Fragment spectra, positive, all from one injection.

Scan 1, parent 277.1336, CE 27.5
vs over 50% at m/z 105.0339 [C7H5O+].
s 20 to 50% at m/z 277.1337 [precursor].
m 5 to 20% at m/z 95.0497 [C6H7O+]	118.0654 [C8H8N+].
w up to 5% at m/z 53.0395 [C4H5+]	67.0551	79.0549	81.0706	91.0549	93.0706	95.0861	106.0372	172.0997	220.1116.
What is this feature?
The ion is C18H17N2O+.

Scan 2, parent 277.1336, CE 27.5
vs over 50% at m/z 105.0339 [C7H5O+].
s 20 to 50% at m/z 277.1337 [precursor].
m 5 to 20% at m/z 95.0497 [C6H7O+]	118.0655 [C8H8N+].
w up to 5% at m/z 53.0395	67.0552	81.0706	91.0548	93.0704	95.0862	107.0860	121.1012	172.0997	220.1117.
What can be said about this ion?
The ion is C18H17N2O+.

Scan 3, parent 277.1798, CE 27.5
vs over 50% at m/z 137.0598 [C8H9O2+].
s 20 to 50% at m/z 81.0706 [C6H9+].
m 5 to 20% at m/z 55.0187 [C3H3O+]	67.0550 [C5H7+]	79.0550 [C6H7+]	93.0704 [C7H9+]	95.0861 [C7H11+]	109.0652 [C7H9O+]	111.0444 [C6H7O2+]	147.1169 [C11H15+]	231.1746 [C16H23O+]	277.1801 [precursor].
w up to 5% at m/z 135.1170 [C10H15+]	161.0962 [C11H13O+].
Identity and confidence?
The ion is C17H25O3+.

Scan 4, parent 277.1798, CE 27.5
vs over 50% at m/z 137.0598 [C8H9O2+].
s 20 to 50% at m/z 81.0706 [C6H9+].
m 5 to 20% at m/z 55.0187 [C3H3O+]	55.0551 [C4H7+]	67.0551 [C5H7+]	79.0549 [C6H7+]	93.0704 [C7H9+]	95.0861 [C7H11+]	107.0857 [C8H11+]	109.0652 [C7H9O+]	111.0445 [C6H7O2+]	121.1016 [C9H13+]	135.1171 [C10H15+]	277.1800 [precursor].
Annotation?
The ion is C17H25O3+.

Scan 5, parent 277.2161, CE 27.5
vs over 50% at m/z 81.0706 [C6H9+]	93.0704 [C7H9+]	107.0859 [C8H11+]	121.1014 [C9H13+]	277.2162 [precursor].
s 20 to 50% at m/z 95.0861 [C7H11+]	105.0703 [C8H9+]	109.1016 [C8H13+]	119.0859 [C9H11+]	133.1013 [C10H13+]	135.1169 [C10H15+]	149.0234	151.1118 [C10H15O+]	175.1484 [C13H19+].
Best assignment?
The ion is C18H29O2+.

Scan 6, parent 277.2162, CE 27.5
vs over 50% at m/z 79.0550 [C6H7+]	81.0706 [C6H9+]	93.0705 [C7H9+]	107.0860 [C8H11+]	121.1015 [C9H13+]	277.2164 [precursor].
s 20 to 50% at m/z 55.0551 [C4H7+]	67.0551 [C5H7+]	69.0707 [C5H9+]	91.0548 [C7H7+]	95.0861 [C7H11+]	135.1170 [C10H15+]	149.1327 [C11H17+].
m 5 to 20% at m/z 109.1016 [C8H13+].
Identity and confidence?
The ion is C18H29O2+.

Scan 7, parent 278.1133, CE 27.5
vs over 50% at m/z 130.0652 [C9H8N+]	175.0867 [C10H11N2O+]	221.0918 [C11H13N2O3+].
s 20 to 50% at m/z 70.0659 [C4H8N+]	132.0444 [C8H6NO+]	157.0760 [C10H9N2+]	158.0600 [C10H8NO+]	243.0763 [C13H11N2O3+].
m 5 to 20% at m/z 84.0815 [C5H10N+]	149.0232 [C8H5O3+]	159.0918 [C10H11N2+]	203.0815 [C11H11N2O2+]	260.1024 [C13H14N3O3+]	278.1135 [precursor].
What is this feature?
Likely formula C13H15N3O4 ([M+H]+, ion C13H16N3O4+).

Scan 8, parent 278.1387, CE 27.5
vs over 50% at m/z 148.0757 [C9H10NO+].
s 20 to 50% at m/z 113.0601 [C6H9O2+]	133.0523 [C8H7NO+•]	147.0679 [C9H9NO+•].
m 5 to 20% at m/z 53.0395 [C4H5+]	81.0342 [C5H5O+]	85.0655 [C5H9O+]	107.0496 [C7H7O+]	119.0732	200.1070 [C13H14NO+]	228.1023 [C14H14NO2+]	278.1388 [precursor].
w up to 5% at m/z 120.0809 [C8H10N+]	260.1285 [C15H18NO3+].
What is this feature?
Likely formula C15H19NO4 ([M+H]+, ion C15H20NO4+). Likely class: Organooxygen compounds.
Chance of each structure for C15H19NO4 [M+H]+: 12% CNCC(=O)c1ccc(OCC=C(C)C(=O)OC)cc1 (in silico); 88% not listed

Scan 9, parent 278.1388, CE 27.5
vs over 50% at m/z 135.0442 [C8H7O2+]	151.0390 [C8H7O3+]	178.0500 [C9H8NO3+]	233.1173 [C14H17O3+].
s 20 to 50% at m/z 133.0286 [C8H5O2+]	260.1284 [C15H18NO3+]	278.1388 [precursor].
m 5 to 20% at m/z 72.0088 [C2H2NO2+]	107.0496 [C7H7O+]	133.0647 [C9H9O+]	145.0648 [C10H9O+]	147.0804 [C10H11O+]	148.0757 [C9H10NO+]	215.1066 [C14H15O2+].
What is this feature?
The ion is C15H20NO4+.

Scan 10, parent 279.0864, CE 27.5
vs over 50% at m/z 145.0648 [C10H9O+]	147.0441 [C9H7O2+]	149.0234 [C8H5O3+].
s 20 to 50% at m/z 123.0444 [C7H7O2+]	161.0597 [C10H9O2+]	173.0598 [C11H9O2+]	215.0704 [C13H11O3+]	219.0653 [C12H11O4+]	233.0810 [C13H13O4+].
m 5 to 20% at m/z 119.0495 [C8H7O+]	177.0549 [C10H9O3+]	197.0597 [C13H9O2+]	201.0547 [C12H9O3+]	279.0872 [precursor].
Annotation?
C14H15O6+ fits the precursor and fragments; [M+H]+ of C14H14O6. Structure not assigned.

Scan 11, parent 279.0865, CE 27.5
vs over 50% at m/z 145.0650 [C10H9O+]	149.0235 [C8H5O3+]	205.0860 [C12H13O3+]	233.0809 [C13H13O4+].
s 20 to 50% at m/z 105.0339 [C7H5O+]	115.0545 [C9H7+]	117.0703 [C9H9+]	131.0493 [C9H7O+]	173.0598 [C11H9O2+]	177.0548 [C10H9O3+]	191.0702 [C11H11O3+]	219.0656 [C12H11O4+]	251.0916 [C13H15O5+]	279.0862 [precursor].
Annotation?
Formula C14H14O6 ([M+H]+), rings plus double bonds: 8. No structure assigned.

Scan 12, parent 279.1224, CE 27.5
vs over 50% at m/z 219.1016 [C13H15O3+].
s 20 to 50% at m/z 55.0194	120.0810	149.0234 [C8H5O3+]	261.1122 [C15H17O4+]	279.1219 [precursor].
m 5 to 20% at m/z 59.0507	105.0339 [C7H5O+]	135.0441 [C8H7O2+]	161.0598 [C10H9O2+]	175.0757 [C11H11O2+]	181.0496 [C9H9O4+]	191.1067 [C12H15O2+]	203.0702 [C12H11O3+].
Which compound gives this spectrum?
Best formula C15H18O5 as [M+H]+; not identified further.

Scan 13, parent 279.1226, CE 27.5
vs over 50% at m/z 219.1016 [C13H15O3+]	261.1122 [C15H17O4+].
s 20 to 50% at m/z 149.0234 [C8H5O3+]	175.0755 [C11H11O2+]	279.1227 [precursor].
m 5 to 20% at m/z 119.0860 [C9H11+]	133.1013 [C10H13+]	189.0910 [C12H13O2+]	201.0912 [C13H13O2+].
w up to 5% at m/z 57.0708	105.0703 [C8H9+]	145.1013	147.0443 [C9H7O2+]	233.1165.
Identity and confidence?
Likely formula C15H18O5 ([M+H]+, ion C15H19O5+).

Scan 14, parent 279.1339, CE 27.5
vs over 50% at m/z 70.0659 [C4H8N+]	116.0710 [C5H10NO2+]	136.0758 [C8H10NO+]	149.0234 [C8H5O3+].
s 20 to 50% at m/z 91.0548 [C7H7+].
m 5 to 20% at m/z 57.0708	84.0814 [C5H10N+]	98.9758	105.0339 [C7H5O+]	119.0495 [C8H7O+]	147.0440 [C9H7O2+]	279.1341 [precursor].
w up to 5% at m/z 56.9656	72.0815 [C4H10N+].
Best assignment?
Level 3: C14H18N2O4 | [M+H]+ | tyrosyl-proline or isomer | NC(Cc1ccc(O)cc1)C(=O)N1CCCC1C(=O)O. Belongs to Carboxylic acids and derivatives. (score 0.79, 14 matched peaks).

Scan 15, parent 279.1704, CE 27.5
vs over 50% at m/z 86.0971 [C5H12N+].
s 20 to 50% at m/z 149.0235 [C8H5O3+].
m 5 to 20% at m/z 69.0707 [C5H9+]	105.0338 [C7H5O+]	120.0810 [C8H10N+]	162.0914 [C10H12NO+]	166.0864 [C9H12NO2+]	279.1700 [precursor].
w up to 5% at m/z 57.0708 [C4H9+]	67.0550	70.0660	81.0705	91.0546	121.0287.
Which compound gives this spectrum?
Likely formula C15H22N2O3 ([M+H]+, ion C15H23N2O3+). Likely class: Carboxylic acids and derivatives.
Chance of each structure for C15H22N2O3 [M+H]+: 17% H-Ile-Phe, CCC(C)C(N)C(=O)NC(Cc1ccccc1)C(=O)O; 6% H-Leu-Phe-OH, CC(C)CC(N)C(=O)NC(Cc1ccccc1)C(=O)O; 77% not listed

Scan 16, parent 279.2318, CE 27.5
vs over 50% at m/z 67.0551 [C5H7+]	81.0706 [C6H9+]	95.0861 [C7H11+].
s 20 to 50% at m/z 109.1016 [C8H13+]	123.1171 [C9H15+]	279.2320 [precursor].
m 5 to 20% at m/z 55.0551 [C4H7+]	69.0707 [C5H9+]	79.0550 [C6H7+]	93.0703 [C7H9+]	107.0859 [C8H11+]	137.1326 [C10H17+].
w up to 5% at m/z 121.1016 [C9H13+]	149.0234.
Which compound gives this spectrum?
The ion is C18H31O2+. Likely class: Fatty Acyls.

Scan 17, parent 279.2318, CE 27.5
vs over 50% at m/z 67.0550 [C5H7+]	81.0705 [C6H9+]	95.0861 [C7H11+].
s 20 to 50% at m/z 109.1015 [C8H13+]	279.2319 [precursor].
m 5 to 20% at m/z 55.0551 [C4H7+]	69.0706 [C5H9+]	79.0549 [C6H7+]	93.0704 [C7H9+]	107.0859 [C8H11+]	121.1013 [C9H13+]	123.1170 [C9H15+]	137.1324 [C10H17+]	173.1328.
What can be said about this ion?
The ion is C18H31O2+. Likely class: Fatty Acyls.

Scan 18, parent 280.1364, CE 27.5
vs over 50% at m/z 280.1365 [precursor].
m 5 to 20% at m/z 120.0810 [C8H10N+]	121.0888 [C8H11N+•]	146.0964 [C10H12N+]	148.1121 [C10H14N+]	176.1434 [C12H18N+]	208.1155 [C12H18NS+]	236.1466 [C14H22NS+].
w up to 5% at m/z 87.0269 [C4H7S+]	122.0968 [C8H12N+]	132.0808 [C9H10N+]	147.1044 [C10H13N+•]	174.1277 [C12H16N+]	210.0583 [C10H12NO2S+].
What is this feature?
The ion is C15H22NO2S+.

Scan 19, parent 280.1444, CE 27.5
vs over 50% at m/z 144.0808 [C10H10N+].
m 5 to 20% at m/z 106.0291 [C6H4NO+]	280.1445 [precursor].
w up to 5% at m/z 78.0346	108.0448	117.0702 [C9H9+]	137.0711	143.0731	145.0838	237.1018.
Identity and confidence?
Tentative composition C17H18N3O+. Likely class: Indoles and derivatives.
Chance of each structure for C17H17N3O [M+H]+: 12% N-[2-(1H-indol-3-yl)ethyl]-6-methylpyridine-2-carboxamide, Cc1cccc(C(=O)NCCc2c[nH]c3ccccc23)n1; 88% not listed

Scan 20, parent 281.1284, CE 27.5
vs over 50% at m/z 105.0339 [C7H5O+].
s 20 to 50% at m/z 159.0918 [C10H11N2+]	160.0758 [C10H10NO+].
m 5 to 20% at m/z 95.0497 [C6H7O+]	130.0652 [C9H8N+]	263.1178 [C17H15N2O+]	281.1285 [precursor].
w up to 5% at m/z 53.0395 [C4H5+]	81.0706	131.0602	132.0445	132.0807	219.0293	263.0562.
Best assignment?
Likely formula C17H16N2O2 ([M+H]+, ion C17H17N2O2+).
Chance of each structure for C17H16N2O2 [M+H]+: 49% N-[2-(5-hydroxy-1H-indol-3-yl)ethyl]benzamide, O=C(NCCc1c[nH]c2ccc(O)cc12)c1ccccc1; 6% N-[2-(2-oxo-1,3-dihydroindol-3-yl)ethyl]benzamide, O=C(NCCC1C(=O)Nc2ccccc21)c1ccccc1; 45% not listed

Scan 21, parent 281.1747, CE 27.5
vs over 50% at m/z 67.0551 [C5H7+]	79.0549 [C6H7+]	81.0706 [C6H9+]	91.0548 [C7H7+]	93.0704 [C7H9+]	105.0703 [C8H9+].
s 20 to 50% at m/z 55.0551 [C4H7+]	57.0344 [C3H5O+]	83.0498 [C5H7O+]	95.0861 [C7H11+]	119.0858 [C9H11+]	147.1168 [C11H15+]	171.1169 [C13H15+]	281.1742 [precursor].
What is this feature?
The ion is C16H25O4+.

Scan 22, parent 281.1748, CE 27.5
vs over 50% at m/z 67.0551 [C5H7+]	79.0549 [C6H7+]	81.0706 [C6H9+]	91.0548 [C7H7+]	93.0704 [C7H9+].
s 20 to 50% at m/z 55.0551 [C4H7+]	57.0344 [C3H5O+]	83.0498 [C5H7O+]	95.0861 [C7H11+]	105.0703 [C8H9+]	119.0858 [C9H11+]	147.1170 [C11H15+]	171.1169 [C13H15+]	281.1747 [precursor].
Annotation?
The ion is C16H25O4+.

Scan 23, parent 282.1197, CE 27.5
vs over 50% at m/z 150.0774 [C6H8N5+].
m 5 to 20% at m/z 98.9759	282.1197 [precursor].
w up to 5% at m/z 56.9657	116.9862	134.9966	258.9972	277.0081.
Identity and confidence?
The ion is C11H16N5O4+. Likely class: Purine nucleosides.

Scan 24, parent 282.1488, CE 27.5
vs over 50% at m/z 224.1071 [C15H14NO+]	239.1306 [C16H17NO+•]	282.1489 [precursor].
s 20 to 50% at m/z 210.0915 [C14H12NO+]	211.0993 [C14H13NO+•].
m 5 to 20% at m/z 196.0759 [C13H10NO+]	267.1258 [C17H17NO2+•].
w up to 5% at m/z 196.1123 [C14H14N+]	209.0831	212.1034	225.1106	238.1220 [C16H16NO+]	240.1340	252.1020 [C16H14NO2+].
Which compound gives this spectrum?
Likely formula C18H19NO2 ([M+H]+, ion C18H20NO2+). Likely class: Indoles and derivatives.
Chance of each structure for C18H19NO2 [M+H]+: 7% COc1ccc2c3c(cnc2c1)C1CCC(=O)C1(C)CC3; 5% 2-(6-methoxy-9-propylcarbazol-3-yl)acetaldehyde, CCCn1c2ccc(CC=O)cc2c2cc(OC)ccc21; 88% not listed

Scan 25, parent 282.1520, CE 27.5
vs over 50% at m/z 282.1523 [precursor].
s 20 to 50% at m/z 58.9959 [C2H3S+]	105.0010 [C3H5O2S+]	108.0812 [C7H10N+]	110.0969 [C7H12N+]	212.0742 [C10H14NO2S+].
m 5 to 20% at m/z 67.0551 [C5H7+]	86.9906 [C3H3OS+]	95.0861 [C7H11+]	101.0424 [C5H9S+]	109.1018 [C8H13+]	132.0115 [C4H6NO2S+]	151.1484 [C11H19+]	173.0633 [C8H13O2S+].
What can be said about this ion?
The ion is C15H24NO2S+. Likely class: Carboxylic acids and derivatives.

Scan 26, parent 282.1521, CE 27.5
vs over 50% at m/z 282.1522 [precursor].
s 20 to 50% at m/z 108.0812 [C7H10N+]	212.0740 [C10H14NO2S+].
w up to 5% at m/z 58.9959 [C2H3S+]	67.0551 [C5H7+]	70.0659 [C4H8N+]	79.0549 [C6H7+]	81.0705 [C6H9+]	86.9905 [C3H3OS+]	95.0862 [C7H11+]	112.0217 [C5H6NS+]	122.0967 [C8H12N+]	166.0687 [C9H12NS+]	178.1590 [C12H20N+].
Annotation?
The ion is C15H24NO2S+. Likely class: Carboxylic acids and derivatives.

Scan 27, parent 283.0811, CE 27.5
vs over 50% at m/z 121.0286 [C7H5O2+].
m 5 to 20% at m/z 81.0342 [C5H5O+]	95.0496	139.0390 [C7H7O3+]	265.0706 [C13H13O6+].
w up to 5% at m/z 53.0395	65.0393 [C5H5+]	69.0343 [C4H5O+]	85.0291 [C4H5O2+]	97.0288	109.0288 [C6H5O2+]	111.0444	127.0389	165.0182.
Annotation?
Level 3: related to the [M+H-H2O]+ ion of Glucopyranose, 1-O-[(2E)-3-(2-hydroxyphenyl)-1-oxo-2-propen-1-yl]-, O=C(C=Cc1ccccc1O)OC1OC(CO)C(O)C(O)C1O, with -C2H2 (-26.0157 Da). (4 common, 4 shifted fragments) That gives C13H15O7+. The scaffold is a hypothesis. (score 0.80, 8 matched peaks).

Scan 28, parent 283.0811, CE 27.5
vs over 50% at m/z 121.0286 [C7H5O2+].
m 5 to 20% at m/z 69.0343 [C4H5O+]	81.0341 [C5H5O+]	95.0496	139.0390 [C7H7O3+]	265.0704 [C13H13O6+].
w up to 5% at m/z 53.0394	65.0393 [C5H5+]	85.0290 [C4H5O2+]	97.0289	109.0288 [C6H5O2+]	111.0444	122.0320	127.0393.
Which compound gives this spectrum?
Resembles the [M+H-H2O]+ spectrum of Glucopyranose, 1-O-[(2E)-3-(2-hydroxyphenyl)-1-oxo-2-propen-1-yl]- (O=C(C=Cc1ccccc1O)OC1OC(CO)C(O)C(O)C1O, m/z 309.0969); the precursor differs by -C2H2. (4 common, 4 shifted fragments) Ion formula C13H15O7+. The link is tentative. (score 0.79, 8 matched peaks).

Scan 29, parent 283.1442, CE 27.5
vs over 50% at m/z 105.0339 [C7H5O+].
s 20 to 50% at m/z 161.1074 [C10H13N2+]	162.0914 [C10H12NO+].
m 5 to 20% at m/z 58.0660 [C3H8N+]	95.0497 [C6H7O+]	283.1444 [precursor].
w up to 5% at m/z 53.0395	67.0550	77.0391	79.0551	81.0706	91.0548	121.0289	134.0601.
Which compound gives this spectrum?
Likely formula C17H18N2O2 ([M+H]+, ion C17H19N2O2+). Likely class: Benzene and substituted derivatives.
Chance of each structure for C17H18N2O2 [M+H]+: 15% N-(3-benzamidopropyl)benzamide, O=C(NCCCNC(=O)c1ccccc1)c1ccccc1; 85% not listed

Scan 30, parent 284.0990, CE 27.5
vs over 50% at m/z 152.0567 [C5H6N5O+].
m 5 to 20% at m/z 135.0303 [C5H3N4O+]	153.0408 [C5H5N4O2+].
w up to 5% at m/z 56.9657	70.0659	98.9757	110.0353	128.0455.
What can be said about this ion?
Likely formula C10H13N5O5 ([M+H]+, ion C10H14N5O5+). Likely class: Purine nucleosides.
Chance of each structure for C10H13N5O5 [M+H]+: 43% Guanosine, Nc1nc2c(ncn2C2OC(CO)C(O)C2O)c(=O)[nH]1; 57% not listed

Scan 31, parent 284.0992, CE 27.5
vs over 50% at m/z 152.0568 [C5H6N5O+].
m 5 to 20% at m/z 70.0659 [C4H8N+]	153.0408 [C5H5N4O2+].
w up to 5% at m/z 56.9656	69.0344	84.0815	85.0290	98.9759	116.9865	135.0299	141.1024 [C7H13N2O+]	169.0973	202.0929	213.1231.
Identity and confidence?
Likely formula C10H13N5O5 ([M+H]+, ion C10H14N5O5+). Likely class: Purine nucleosides.
Chance of each structure for C10H13N5O5 [M+H]+: 41% Guanosine, Nc1nc2c(ncn2C2OC(CO)C(O)C2O)c(=O)[nH]1; 59% not listed

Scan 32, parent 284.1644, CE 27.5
vs over 50% at m/z 196.1121 [C14H14N+].
s 20 to 50% at m/z 181.0886 [C13H11N+•]	224.1071 [C15H14NO+]	266.1538 [C18H20NO+]	284.1646 [precursor].
m 5 to 20% at m/z 168.0811 [C12H10N+]	183.1043	198.1276 [C14H16N+]	210.1274 [C15H16N+]	217.0134	238.1590 [C17H20N+]	242.0572	248.1437 [C18H18N+].
w up to 5% at m/z 184.1126 [C13H14N+].
What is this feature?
Likely formula C18H21NO2 ([M+H]+, ion C18H22NO2+).

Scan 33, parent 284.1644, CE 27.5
vs over 50% at m/z 181.0885 [C13H11N+•]	212.1069 [C14H14NO+]	214.1225 [C14H16NO+]	242.1174 [C15H16NO2+]	284.1642 [precursor].
s 20 to 50% at m/z 142.0651 [C10H8N+]	184.1120 [C13H14N+]	196.1120 [C14H14N+]	256.1695 [C17H22NO+]	266.1538 [C18H20NO+].
m 5 to 20% at m/z 130.0652 [C9H8N+]	160.0756 [C10H10NO+]	170.0601 [C11H8NO+]	194.0963 [C14H12N+].
Which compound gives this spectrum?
The ion is C18H22NO2+.

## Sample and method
Organism listed for the study: Citrus trifoliata
Mass spectrometer: Q Exactive
Study: Reference metabolome of Citrus trifoliata, several tissues, redundant spectra removed
